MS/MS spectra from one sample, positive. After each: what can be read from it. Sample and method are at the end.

{"id": "F1", "collisionEnergy": 40, "pepmass": 193.1430, "z": "1+", "mz": [59.0498, 133.8445, 167.9742, 186.9360], "abundance": [999, 96, 71, 97], "ann": ["C3H7O+ (C6H14O3 lost)", "", "", ""]}
ID: The ion is C9H21O4+. Estimated probability 0.94. RT 3.3 min.

{"id": "F2", "collisionEnergy": 40, "pepmass": 171.1123, "z": "1+", "mz": [57.9337, 68.0105, 72.0451, 89.0717, 125.1079, 171.1123], "abundance": [244, 252, 616, 458, 302, 999], "ann": ["", "", "C3H6NO+ (C5H9NO lost)", "C3H9N2O+ (C5H6O lost)", "C7H13N2+ (CH2O2 lost)", "C8H15N2O2+ (precursor)"]}
ID: The ion is C8H15N2O2+. Estimated probability 0.99. RT 6.9 min.

{"id": "F3", "collisionEnergy": 40, "pepmass": 156.0765, "z": "1+", "mz": [56.0503, 58.0659, 59.8975, 62.9876, 83.0610, 93.0454, 95.0611, 110.0715, 156.0765], "abundance": [32, 150, 32, 28, 176, 75, 78, 999, 276], "ann": ["C3H6N+ (C3H4N2O2 lost)", "", "", "", "C4H7N2+ (piece *Cc1c[nH]cn1)", "C5H5N2+ (CH5NO2 lost)", "C5H7N2+ (CH3NO2 lost)", "C5H8N3+ histidine immonium", "C6H10N3O2+ (precursor)"]}
ID: Level 2: histidine | C6H9N3O2 | [M+H]+ | n1c[nH]cc1CC(N)C(=O)O. RT 13.3 min.

{"id": "F4", "collisionEnergy": 40, "pepmass": 212.0945, "z": "1+", "mz": [58.0658, 72.0812, 90.0918, 212.0949], "abundance": [83, 36, 34, 999], "ann": ["C3H8N+ (C4H10O4S lost)", "C4H10N+ (C3H8O4S lost)", "C4H12NO+ (C3H6O3S lost)", "C7H18NO4S+ (precursor)"]}
ID: The ion is C7H18NO4S+. Class: Organic sulfonic acids and derivatives. Estimated probability 0.98. RT 14.3 min.
Ranked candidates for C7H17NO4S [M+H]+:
  C[N+](C)(CCO)CCCS(=O)(=O)[O-], p=0.28
  other, p=0.72

{"id": "F5", "collisionEnergy": 40, "pepmass": 212.0945, "z": "1+", "mz": [58.0658, 58.9714, 72.0811, 90.0917, 113.1177, 133.8452, 212.0950], "abundance": [55, 29, 42, 46, 28, 32, 999], "ann": ["C3H8N+ (C4H10O4S lost)", "", "C4H10N+ (C3H8O4S lost)", "C4H12NO+ (C3H6O3S lost)", "", "", "C7H18NO4S+ (precursor)"]}
ID: The ion is C7H18NO4S+. Estimated probability 0.93. RT 18.1 min.
Ranked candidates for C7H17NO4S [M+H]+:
  C[N+](C)(CCO)CCCS(=O)(=O)[O-], p=0.27
  CCN(CCO)CCCS(=O)(=O)O (in silico), p=0.03
  other, p=0.70

{"id": "F6", "collisionEnergy": 40, "pepmass": 212.0946, "z": "1+", "mz": [58.0659, 72.0815, 90.0918, 109.0875, 121.0626, 135.9581, 212.0949], "abundance": [49, 60, 59, 30, 32, 29, 999], "ann": ["C3H8N+ (C4H10O4S lost)", "C4H10N+ (C3H8O4S lost)", "C4H12NO+ (C3H6O3S lost)", "", "", "", "C7H18NO4S+ (precursor)"]}
ID: The ion is C7H18NO4S+. Estimated probability 0.98. RT 23.3 min.
Ranked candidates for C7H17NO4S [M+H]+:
  C[N+](C)(CCO)CCCS(=O)(=O)[O-], p=0.27
  other, p=0.73

{"id": "F7", "collisionEnergy": 40, "pepmass": 212.0946, "z": "1+", "mz": [58.0658, 59.0494, 64.0799, 72.0814, 90.0912, 123.0113, 212.0948], "abundance": [62, 20, 21, 63, 50, 40, 999], "ann": ["C3H8N+ (C4H10O4S lost)", "C3H7O+ (C4H11NO3S lost)", "", "C4H10N+ (C3H8O4S lost)", "C4H12NO+ (C3H6O3S lost)", "C3H7O3S+ (C4H11NO lost)", "C7H18NO4S+ (precursor)"]}
ID: The ion is C7H18NO4S+. Estimated probability 1.00. RT 28.8 min.

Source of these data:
Instrument: Thermo Q Exactive Orbitrap
Material: DMEM with 10% fetal bovine serum
Run type: medium control
This injection: chromatography: HILIC; SeQuant ZIC-pHILIC 5um polymer, 150x2.1mm; group: DON
Study: Identifying a tryptophan derivative in hydrogen peroxide-treated cell culture medium
